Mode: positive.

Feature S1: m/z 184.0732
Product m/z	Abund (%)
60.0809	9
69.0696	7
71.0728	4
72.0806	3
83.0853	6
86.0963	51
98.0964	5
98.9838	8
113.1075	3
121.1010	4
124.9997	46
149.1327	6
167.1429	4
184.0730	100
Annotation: The ion is C5H15NO4P+. May be an in-source fragment. (p = 1.00). RT 91 s. Energy setting: 40.
Fragment ions: 184.0730 = C5H15NO4P+ precursor | 124.9997 = C2H6O4P+ (C3H9N lost) | 98.9838 = H4O4P+ (C5H11N lost) | 86.0963 = C5H12N+ (H3PO4 lost) | 72.0806 = C4H10N+ | 69.0696 = C5H9+ | 60.0809 = C3H10N+

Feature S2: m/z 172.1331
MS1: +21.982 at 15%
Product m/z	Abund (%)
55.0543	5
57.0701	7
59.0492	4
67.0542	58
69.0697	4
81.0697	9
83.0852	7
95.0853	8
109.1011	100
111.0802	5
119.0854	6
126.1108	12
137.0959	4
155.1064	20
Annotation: The ion is C9H18NO2+. (p = 1.00). RT 88 s. Energy setting: 40.
Fragment ions: 155.1064 = C9H15O2+ (NH3 lost) | 119.0854 = C9H11+ (2 H2O + NH3 lost) | 111.0802 = C7H11O+ (C2H7NO lost) | 109.1011 = C8H13+ (CH5NO2 lost) | 95.0853 = C7H11+ (C2H7NO2 lost) | 83.0852 = C6H11+ (C3H7NO2 lost) | 81.0697 = C6H9+ (C3H9NO2 lost) | 69.0697 = C5H9+ | 67.0542 = C5H7+ | 57.0701 = C4H9+ | 55.0543 = C4H7+

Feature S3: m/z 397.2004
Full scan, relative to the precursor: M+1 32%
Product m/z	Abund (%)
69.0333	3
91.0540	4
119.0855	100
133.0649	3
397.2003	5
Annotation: The ion is C24H29O5+. (p = 0.96). RT 99 s. Energy setting: 40.
Fragment ions: 397.2003 = C24H29O5+ precursor | 119.0855 = C9H11+

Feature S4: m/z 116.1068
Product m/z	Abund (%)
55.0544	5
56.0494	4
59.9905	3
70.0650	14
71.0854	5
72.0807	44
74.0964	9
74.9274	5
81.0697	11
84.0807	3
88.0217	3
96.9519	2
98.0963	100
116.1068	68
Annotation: The ion is C6H14NO+. May be an in-source fragment. (p = 1.00). RT 95 s. Energy setting: 40.
Fragment ions: 116.1068 = C6H14NO+ precursor | 98.0963 = C6H12N+ (H2O lost) | 81.0697 = C6H9+ (H2O + NH3 lost) | 74.0964 = C4H12N+ (C2H2O lost) | 72.0807 = C4H10N+ (C2H4O lost) | 71.0854 = C5H11+ (CH3NO lost) | 70.0650 = C4H8N+ (C2H6O lost) | 55.0544 = C4H7+ (C2H7NO lost)

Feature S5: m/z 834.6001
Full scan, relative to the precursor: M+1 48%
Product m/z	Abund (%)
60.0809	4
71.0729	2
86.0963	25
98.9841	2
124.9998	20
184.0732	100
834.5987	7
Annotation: Level 3: PC 40:6 | C48H84NO8P | [M+H]+. RT 95 s. Energy setting: 40.
Fragment ions: 834.5987 = C48H85NO8P+ precursor | 184.0732 = C5H15NO4P+ | 124.9998 = C2H6O4P+ | 86.0963 = C5H12N+ | 60.0809 = C3H10N+

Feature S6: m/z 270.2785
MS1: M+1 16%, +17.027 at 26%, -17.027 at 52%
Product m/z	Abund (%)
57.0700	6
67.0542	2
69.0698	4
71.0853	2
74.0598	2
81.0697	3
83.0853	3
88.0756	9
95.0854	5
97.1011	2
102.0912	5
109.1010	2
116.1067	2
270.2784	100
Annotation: Ion C17H36NO+, likely [M+H]+ of C17H35NO; structure open. (p = 0.97). RT 89 s. Energy setting: 40.
Fragment ions: 270.2784 = C17H36NO+ precursor | 116.1067 = C6H14NO+ | 109.1010 = C8H13+ | 102.0912 = C5H12NO+ | 97.1011 = C7H13+ | 95.0854 = C7H11+ | 88.0756 = C4H10NO+ | 83.0853 = C6H11+ | 81.0697 = C6H9+ | 74.0598 = C3H8NO+ | 71.0853 = C5H11+ | 69.0698 = C5H9+ | 67.0542 = C5H7+ | 57.0700 = C4H9+
Possible structures for C17H35NO [M+H]+ (probability): Heptadecanamide, CCCCCCCCCCCCCCCCC(N)=O, p=48% | something else, p=52%

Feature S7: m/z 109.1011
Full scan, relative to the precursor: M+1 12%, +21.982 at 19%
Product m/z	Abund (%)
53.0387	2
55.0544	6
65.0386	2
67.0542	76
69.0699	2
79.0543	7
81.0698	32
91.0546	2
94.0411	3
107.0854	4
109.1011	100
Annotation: The ion is C8H13+. (p = 1.00). RT 89 s. Energy setting: 40.
Fragment ions: 109.1011 = C8H13+ precursor | 81.0698 = C6H9+ (C2H4 lost) | 79.0543 = C6H7+ (C2H6 lost) | 67.0542 = C5H7+ (C3H6 lost) | 55.0544 = C4H7+ (C4H6 lost)

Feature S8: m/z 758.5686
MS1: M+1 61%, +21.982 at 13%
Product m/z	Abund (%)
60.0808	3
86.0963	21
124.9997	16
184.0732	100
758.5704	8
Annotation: Lipid: PC 34:2 (C42H80NO8P, [M+H]+). RT 96 s. Energy setting: 40.
Fragment ions: 758.5704 = C42H81NO8P+ precursor | 184.0732 = C5H15NO4P+ | 124.9997 = C2H6O4P+ | 86.0963 = C5H12N+

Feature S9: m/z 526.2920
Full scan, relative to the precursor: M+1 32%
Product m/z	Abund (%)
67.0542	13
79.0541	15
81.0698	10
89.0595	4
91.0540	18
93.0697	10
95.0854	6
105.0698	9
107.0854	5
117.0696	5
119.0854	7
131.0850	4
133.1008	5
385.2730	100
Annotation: Fragments are those of a lysophosphatidylethanolamine. Mass fits LPE 22:6, C27H44NO7P, as [M+H]+. RT 92 s. Energy setting: 40.
Fragment ions: 385.2730 = C25H37O3+ | 133.1008 = C10H13+ | 119.0854 = C9H11+ | 117.0696 = C9H9+ | 107.0854 = C8H11+ | 105.0698 = C8H9+ | 95.0854 = C7H11+ | 93.0697 = C7H9+ | 91.0540 = C7H7+ | 81.0698 = C6H9+ | 79.0541 = C6H7+ | 67.0542 = C5H7+

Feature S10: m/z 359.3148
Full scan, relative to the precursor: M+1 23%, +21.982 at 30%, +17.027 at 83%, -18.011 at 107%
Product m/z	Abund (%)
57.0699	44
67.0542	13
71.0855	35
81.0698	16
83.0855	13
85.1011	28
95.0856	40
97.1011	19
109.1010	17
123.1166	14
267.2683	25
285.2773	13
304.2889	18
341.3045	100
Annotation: [M+H]+ of MG 18:0, C21H42O4; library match, given at the level the spectrum supports. RT 94 s. Energy setting: 40.
Fragment ions: 341.3045 = C21H41O3+ (H2O lost) | 267.2683 = C18H35O+ (C3H8O3 lost) | 123.1166 = C9H15+ | 109.1010 = C8H13+ | 97.1011 = C7H13+ | 95.0856 = C7H11+ | 85.1011 = C6H13+ | 83.0855 = C6H11+ | 81.0698 = C6H9+ | 71.0855 = C5H11+ | 67.0542 = C5H7+ | 57.0699 = C4H9+

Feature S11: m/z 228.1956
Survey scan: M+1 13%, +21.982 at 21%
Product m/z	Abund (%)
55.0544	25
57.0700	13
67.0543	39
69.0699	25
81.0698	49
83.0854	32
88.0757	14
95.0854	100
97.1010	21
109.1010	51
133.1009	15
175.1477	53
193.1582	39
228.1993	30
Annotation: The ion is C13H26NO2+. (p = 1.00). RT 88 s. Energy setting: 40.
Fragment ions: 193.1582 = C13H21O+ (H2O + NH3 lost) | 175.1477 = C13H19+ (2 H2O + NH3 lost) | 133.1009 = C10H13+ (C3H13NO2 lost) | 109.1010 = C8H13+ | 97.1010 = C7H13+ | 95.0854 = C7H11+ | 88.0757 = C4H10NO+ | 83.0854 = C6H11+ | 81.0698 = C6H9+ | 69.0699 = C5H9+ | 67.0543 = C5H7+ | 57.0700 = C4H9+ | 55.0544 = C4H7+

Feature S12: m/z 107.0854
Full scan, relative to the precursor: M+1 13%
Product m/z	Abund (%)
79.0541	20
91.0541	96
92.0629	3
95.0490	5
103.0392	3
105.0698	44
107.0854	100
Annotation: The ion is C8H11+. (p = 1.00). RT 85 s. Energy setting: 40.
Fragment ions: 107.0854 = C8H11+ precursor | 91.0541 = C7H7+ (CH4 lost) | 79.0541 = C6H7+ (C2H4 lost)

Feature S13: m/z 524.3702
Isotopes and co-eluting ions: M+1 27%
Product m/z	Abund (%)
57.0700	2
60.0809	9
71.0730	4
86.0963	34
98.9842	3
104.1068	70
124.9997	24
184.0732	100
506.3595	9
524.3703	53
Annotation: LPC 18:0, C26H54NO7P, [M+H]+; lysophosphatidylcholine by its class-specific fragments. RT 98 s. Energy setting: 40.
Fragment ions: 524.3703 = C26H55NO7P+ precursor | 506.3595 = C26H53NO6P+ (H2O lost) | 184.0732 = C5H15NO4P+ | 124.9997 = C2H6O4P+ | 104.1068 = C5H14NO+ | 86.0963 = C5H12N+ | 60.0809 = C3H10N+

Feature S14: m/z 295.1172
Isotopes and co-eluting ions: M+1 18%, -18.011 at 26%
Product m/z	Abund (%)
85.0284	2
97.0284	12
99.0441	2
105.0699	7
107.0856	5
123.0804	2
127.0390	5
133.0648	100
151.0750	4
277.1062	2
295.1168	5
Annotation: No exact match. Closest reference: Glucopyranose, 1-O-[(2E)-3-(2-hydroxyphenyl)-1-oxo-2-propen-1-yl]-, O=C(C=Cc1ccccc1O)OC1OC(CO)C(O)C(O)C1O ([M+H-H2O]+ 309.0969), shifted by -13.9793 (+H2 -O). That gives C15H19O6+. The formula is firmer than the structure. RT 99 s. Energy setting: 40.
Fragment ions: 295.1168 = C15H19O6+ precursor | 277.1062 = C15H17O5+ (H2O lost) | 151.0750 = C9H11O2+ | 133.0648 = C9H9O+ | 105.0699 = C8H9+ | 85.0284 = C4H5O2+

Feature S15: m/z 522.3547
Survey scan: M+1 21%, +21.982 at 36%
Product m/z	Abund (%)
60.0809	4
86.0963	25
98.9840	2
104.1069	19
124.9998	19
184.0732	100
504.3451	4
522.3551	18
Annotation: LPC 18:1, C26H52NO7P, [M+H]+; lysophosphatidylcholine by its class-specific fragments. RT 98 s. Energy setting: 40.
Fragment ions: 522.3551 = C26H53NO7P+ precursor | 184.0732 = C5H15NO4P+ | 124.9998 = C2H6O4P+ | 104.1069 = C5H14NO+ | 86.0963 = C5H12N+ | 60.0809 = C3H10N+

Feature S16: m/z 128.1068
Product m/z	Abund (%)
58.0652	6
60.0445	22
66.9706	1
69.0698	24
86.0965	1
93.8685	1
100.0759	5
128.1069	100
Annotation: The ion is C7H14NO+. (p = 1.00). RT 95 s. Energy setting: 40.
Fragment ions: 128.1069 = C7H14NO+ precursor | 100.0759 = C5H10NO+ (C2H4 lost) | 86.0965 = C5H12N+ (C2H2O lost) | 69.0698 = C5H9+ (C2H5NO lost) | 60.0445 = C2H6NO+ (C5H8 lost) | 58.0652 = C3H8N+ (C4H6O lost)

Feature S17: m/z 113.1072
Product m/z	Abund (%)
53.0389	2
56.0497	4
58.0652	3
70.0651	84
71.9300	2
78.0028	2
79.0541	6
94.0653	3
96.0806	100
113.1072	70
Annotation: The ion is C6H13N2+. (p = 1.00). RT 85 s. Energy setting: 40.
Fragment ions: 113.1072 = C6H13N2+ precursor | 96.0806 = C6H10N+ (NH3 lost) | 70.0651 = C4H8N+ (C2H5N lost)

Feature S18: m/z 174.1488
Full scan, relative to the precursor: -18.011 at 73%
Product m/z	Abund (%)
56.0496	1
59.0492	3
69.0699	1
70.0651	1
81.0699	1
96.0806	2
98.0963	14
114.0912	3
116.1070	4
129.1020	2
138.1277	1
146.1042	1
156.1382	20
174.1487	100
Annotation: The ion is C9H20NO2+. (p = 1.00). RT 97 s. Energy setting: 40.
Fragment ions: 174.1487 = C9H20NO2+ precursor | 156.1382 = C9H18NO+ (H2O lost) | 138.1277 = C9H16N+ (2 H2O lost) | 116.1070 = C6H14NO+ (C3H6O lost) | 114.0912 = C6H12NO+ (C3H8O lost) | 98.0963 = C6H12N+ (C3H8O2 lost) | 96.0806 = C6H10N+ (C3H10O2 lost) | 81.0699 = C6H9+ (C3H11NO2 lost) | 70.0651 = C4H8N+ | 69.0699 = C5H9+ | 59.0492 = C3H7O+ | 56.0496 = C3H6N+
Possible structures (probability): Triisopropanolamine, CC(O)CN(CC(C)O)CC(C)O as [M+H-H2O]+, p=30% | 1-(2,6-dimethylmorpholin-4-yl)propan-2-ol, CC(O)CN1CC(C)OC(C)C1 as [M+H]+, p=14% | something else, p=56%

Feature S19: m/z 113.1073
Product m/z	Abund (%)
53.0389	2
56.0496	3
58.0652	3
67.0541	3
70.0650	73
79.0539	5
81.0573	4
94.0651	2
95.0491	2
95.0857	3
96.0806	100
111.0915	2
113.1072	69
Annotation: The ion is C6H13N2+. (p = 1.00). RT 97 s. Energy setting: 40.
Fragment ions: 113.1072 = C6H13N2+ precursor | 96.0806 = C6H10N+ (NH3 lost) | 70.0650 = C4H8N+ (C2H5N lost)

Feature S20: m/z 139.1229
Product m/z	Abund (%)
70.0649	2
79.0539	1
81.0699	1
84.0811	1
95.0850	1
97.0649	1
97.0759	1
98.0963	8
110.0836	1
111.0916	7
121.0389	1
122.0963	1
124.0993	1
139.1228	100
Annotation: The ion is C8H15N2+. (p = 1.00). RT 96 s. Energy setting: 40.
Fragment ions: 139.1228 = C8H15N2+ precursor | 122.0963 = C8H12N+ (NH3 lost) | 111.0916 = C6H11N2+ (C2H4 lost) | 98.0963 = C6H12N+ (C2H3N lost) | 97.0759 = C5H9N2+ (C3H6 lost) | 95.0850 = C7H11+ (CH4N2 lost) | 84.0811 = C5H10N+ (C3H5N lost) | 81.0699 = C6H9+ (C2H6N2 lost) | 79.0539 = C6H7+ (C2H8N2 lost) | 70.0649 = C4H8N+ (C4H7N lost)

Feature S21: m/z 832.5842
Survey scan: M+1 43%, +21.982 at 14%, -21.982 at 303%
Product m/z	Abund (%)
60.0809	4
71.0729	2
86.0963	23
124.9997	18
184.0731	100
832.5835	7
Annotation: PC 40:7, C48H82NO8P, [M+H]+; phosphatidylcholine by its class-specific fragments. Only the total of carbons and double bonds is known. RT 95 s. Energy setting: 40.
Fragment ions: 832.5835 = C48H83NO8P+ precursor | 184.0731 = C5H15NO4P+ | 124.9997 = C2H6O4P+ | 86.0963 = C5H12N+

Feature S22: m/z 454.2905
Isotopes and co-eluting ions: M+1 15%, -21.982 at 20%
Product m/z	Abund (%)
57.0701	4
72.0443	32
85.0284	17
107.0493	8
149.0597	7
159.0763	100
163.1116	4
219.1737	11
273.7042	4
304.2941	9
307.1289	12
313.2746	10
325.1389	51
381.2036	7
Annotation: Ion C23H40N3O6+, likely [M+NH4]+ of C23H36N2O6; structure open. (p = 0.93). RT 97 s. Energy setting: 40.
Fragment ions: 325.1389 = C15H21N2O6+ | 219.1737 = C15H23O+ | 163.1116 = C11H15O+ | 159.0763 = C6H11N2O3+ | 149.0597 = C9H9O2+ | 107.0493 = C7H7O+ | 85.0284 = C4H5O2+ | 72.0443 = C3H6NO+ | 57.0701 = C4H9+
Possible structures for C23H36N2O6 [M+NH4]+ (probability): CC(C)(C)c1cc(CCC(=O)OCCNC(=O)C(=O)NCCO)cc(C(C)(C)C)c1O (in silico), p=23% | something else, p=77%

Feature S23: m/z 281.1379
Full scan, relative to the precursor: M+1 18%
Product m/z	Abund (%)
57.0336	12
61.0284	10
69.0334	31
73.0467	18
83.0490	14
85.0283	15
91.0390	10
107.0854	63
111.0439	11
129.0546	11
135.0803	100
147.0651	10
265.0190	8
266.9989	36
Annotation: The ion is C15H21O5+. (p = 0.99). RT 85 s. Energy setting: 40.
Fragment ions: 147.0651 = C6H11O4+ | 135.0803 = C9H11O+ | 129.0546 = C6H9O3+ | 111.0439 = C6H7O2+ | 107.0854 = C8H11+ | 91.0390 = C3H7O3+ | 85.0283 = C4H5O2+ | 83.0490 = C5H7O+ | 69.0334 = C4H5O+ | 61.0284 = C2H5O2+ | 57.0336 = C3H5O+
Possible structures (probability): Cc1ccc(C2OC(CO)C(O)C(C(O)CO)O2)cc1C as [M+H-H2O]+, p=8% | Cc1ccc(C2OCC3OCC(O)C(O)C3O2)cc1C as [M+H]+ (in silico), p=4% | something else, p=88%

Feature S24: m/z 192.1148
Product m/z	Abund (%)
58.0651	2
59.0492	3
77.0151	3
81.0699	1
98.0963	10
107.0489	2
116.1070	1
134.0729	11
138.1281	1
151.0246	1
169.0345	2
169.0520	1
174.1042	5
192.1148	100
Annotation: Ion C9H19ClNO+, likely [M+H]+ of C9H18ClNO; structure open. (p = 0.96). RT 90 s. Energy setting: 40.
Fragment ions: 192.1148 = C9H19ClNO+ precursor | 174.1042 = C9H17ClN+ (H2O lost) | 138.1281 = C9H16N+ (H3ClO lost) | 134.0729 = C6H13ClN+ (C3H6O lost) | 116.1070 = C6H14NO+ (C3H5Cl lost) | 98.0963 = C6H12N+ (C3H7ClO lost) | 81.0699 = C6H9+ | 77.0151 = C3H6Cl+ | 59.0492 = C3H7O+ | 58.0651 = C3H8N+
Possible structures for C9H18ClNO [M+H]+ (probability): 4-(3-chloropropyl)-2,6-dimethylmorpholine, CC1CN(CCCCl)CC(C)O1, p=21% | CC(Cl)CN1CC(C)OC(C)C1 (in silico), p=5% | something else, p=74%

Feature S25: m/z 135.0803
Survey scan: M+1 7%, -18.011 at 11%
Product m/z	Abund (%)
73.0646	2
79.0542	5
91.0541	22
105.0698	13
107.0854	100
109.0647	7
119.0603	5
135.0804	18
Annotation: The ion is C9H11O+. Likely class: Benzene and substituted derivatives. (p = 1.00). RT 85 s. Energy setting: 40.
Fragment ions: 135.0804 = C9H11O+ precursor | 109.0647 = C7H9O+ (C2H2 lost) | 107.0854 = C8H11+ (CO lost) | 105.0698 = C8H9+ (CH2O lost) | 91.0541 = C7H7+ (C2H4O lost) | 79.0542 = C6H7+ (C3H4O lost)

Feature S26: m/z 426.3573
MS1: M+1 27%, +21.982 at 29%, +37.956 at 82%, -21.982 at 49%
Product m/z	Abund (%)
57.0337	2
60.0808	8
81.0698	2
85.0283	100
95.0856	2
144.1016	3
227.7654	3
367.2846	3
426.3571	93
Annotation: The ion is C25H48NO4+. (p = 1.00). RT 97 s. Energy setting: 40.
Fragment ions: 426.3571 = C25H48NO4+ precursor | 85.0283 = C4H5O2+ | 60.0808 = C3H10N+

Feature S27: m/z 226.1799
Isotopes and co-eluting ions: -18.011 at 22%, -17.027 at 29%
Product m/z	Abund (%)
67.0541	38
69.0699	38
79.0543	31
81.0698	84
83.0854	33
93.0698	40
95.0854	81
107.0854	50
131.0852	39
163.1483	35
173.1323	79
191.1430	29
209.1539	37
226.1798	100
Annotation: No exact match. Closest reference: Brassylic acid, O=C(O)CCCCCCCCCCCC(=O)O ([M+H-H2O]+ 227.1642), shifted by -0.9840 (+HN -O). That gives C13H24NO2+. The link is tentative. RT 87 s. Energy setting: 40.
Fragment ions: 226.1798 = C13H24NO2+ precursor | 209.1539 = C13H21O2+ (NH3 lost) | 191.1430 = C13H19O+ (H2O + NH3 lost) | 173.1323 = C13H17+ (2 H2O + NH3 lost) | 163.1483 = C12H19+ (CH5NO2 lost) | 131.0852 = C10H11+ (C3H13NO2 lost) | 107.0854 = C8H11+ | 95.0854 = C7H11+ | 93.0698 = C7H9+ | 83.0854 = C6H11+ | 81.0698 = C6H9+ | 79.0543 = C6H7+

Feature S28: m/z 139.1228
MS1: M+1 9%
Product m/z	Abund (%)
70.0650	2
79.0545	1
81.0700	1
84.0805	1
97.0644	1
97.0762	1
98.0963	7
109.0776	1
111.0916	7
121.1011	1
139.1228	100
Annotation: The ion is C8H15N2+. (p = 1.00). RT 85 s. Energy setting: 40.
Fragment ions: 139.1228 = C8H15N2+ precursor | 111.0916 = C6H11N2+ (C2H4 lost) | 98.0963 = C6H12N+ (C2H3N lost) | 97.0762 = C5H9N2+ (C3H6 lost) | 84.0805 = C5H10N+ (C3H5N lost) | 81.0700 = C6H9+ (C2H6N2 lost) | 79.0545 = C6H7+ (C2H8N2 lost) | 70.0650 = C4H8N+ (C4H7N lost)

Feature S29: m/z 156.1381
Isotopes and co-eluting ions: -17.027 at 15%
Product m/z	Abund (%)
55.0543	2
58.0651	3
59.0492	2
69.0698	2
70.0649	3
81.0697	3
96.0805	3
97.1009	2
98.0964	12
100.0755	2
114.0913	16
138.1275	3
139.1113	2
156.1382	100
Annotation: The ion is C9H18NO+. (p = 0.99). RT 98 s. Energy setting: 40.
Fragment ions: 156.1382 = C9H18NO+ precursor | 139.1113 = C9H15O+ (NH3 lost) | 138.1275 = C9H16N+ (H2O lost) | 114.0913 = C6H12NO+ (C3H6 lost) | 100.0755 = C5H10NO+ (C4H8 lost) | 98.0964 = C6H12N+ (C3H6O lost) | 97.1009 = C7H13+ (C2H5NO lost) | 96.0805 = C6H10N+ (C3H8O lost) | 81.0697 = C6H9+ (C3H9NO lost) | 70.0649 = C4H8N+ (C5H10O lost) | 69.0698 = C5H9+ (C4H9NO lost) | 59.0492 = C3H7O+ (C6H11N lost) | 58.0651 = C3H8N+ (C6H10O lost) | 55.0543 = C4H7+

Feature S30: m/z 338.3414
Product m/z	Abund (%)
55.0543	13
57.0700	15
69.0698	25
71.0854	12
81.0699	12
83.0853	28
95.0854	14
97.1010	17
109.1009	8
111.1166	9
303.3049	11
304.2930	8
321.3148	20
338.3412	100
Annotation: C22H43NO, seen as [M+H]+: FA 22:1 amide. RT 98 s. Energy setting: 40.
Fragment ions: 338.3412 = C22H44NO+ precursor | 321.3148 = C22H41O+ (NH3 lost) | 303.3049 = C22H39+ (H2O + NH3 lost) | 111.1166 = C8H15+ | 109.1009 = C8H13+ | 97.1010 = C7H13+ | 95.0854 = C7H11+ | 83.0853 = C6H11+ | 81.0699 = C6H9+ | 71.0854 = C5H11+ | 69.0698 = C5H9+ | 57.0700 = C4H9+ | 55.0543 = C4H7+

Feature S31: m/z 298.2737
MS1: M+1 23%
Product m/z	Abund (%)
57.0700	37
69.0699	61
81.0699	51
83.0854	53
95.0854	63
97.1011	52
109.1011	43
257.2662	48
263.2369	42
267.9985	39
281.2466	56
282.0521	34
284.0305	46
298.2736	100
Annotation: The ion is C18H36NO2+. (p = 1.00). RT 85 s. Energy setting: 40.
Fragment ions: 298.2736 = C18H36NO2+ precursor | 281.2466 = C18H33O2+ (NH3 lost) | 263.2369 = C18H31O+ (H2O + NH3 lost) | 109.1011 = C8H13+ | 97.1011 = C7H13+ | 95.0854 = C7H11+ | 83.0854 = C6H11+ | 81.0699 = C6H9+ | 69.0699 = C5H9+ | 57.0700 = C4H9+

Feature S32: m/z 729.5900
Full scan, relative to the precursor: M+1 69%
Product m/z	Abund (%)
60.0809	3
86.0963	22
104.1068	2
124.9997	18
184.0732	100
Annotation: Fragments are those of a sphingomyelin. Mass fits SM 36:2;O2, C41H81N2O6P, as [M+H]+. RT 90 s. Energy setting: 40.
Fragment ions: 184.0732 = C5H15NO4P+ | 124.9997 = C2H6O4P+ | 86.0963 = C5H12N+

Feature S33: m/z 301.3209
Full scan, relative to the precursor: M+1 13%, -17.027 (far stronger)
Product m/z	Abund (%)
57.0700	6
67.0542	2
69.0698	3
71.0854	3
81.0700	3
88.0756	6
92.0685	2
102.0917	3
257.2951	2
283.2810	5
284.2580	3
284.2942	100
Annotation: The ion is C18H41N2O+. (p = 0.95). RT 97 s. Energy setting: 40.
Fragment ions: 284.2942 = C18H38NO+ (NH3 lost) | 88.0756 = C4H10NO+ | 57.0700 = C4H9+

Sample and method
Acquired on: Thermo Q Exactive HF-X Orbitrap
Method: data-dependent MS/MS, positive mode
Run type: pooled QC
Sample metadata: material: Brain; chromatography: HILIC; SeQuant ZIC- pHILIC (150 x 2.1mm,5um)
Dataset: Balancing brain metabolic states during sickness and recovery sleep
Repository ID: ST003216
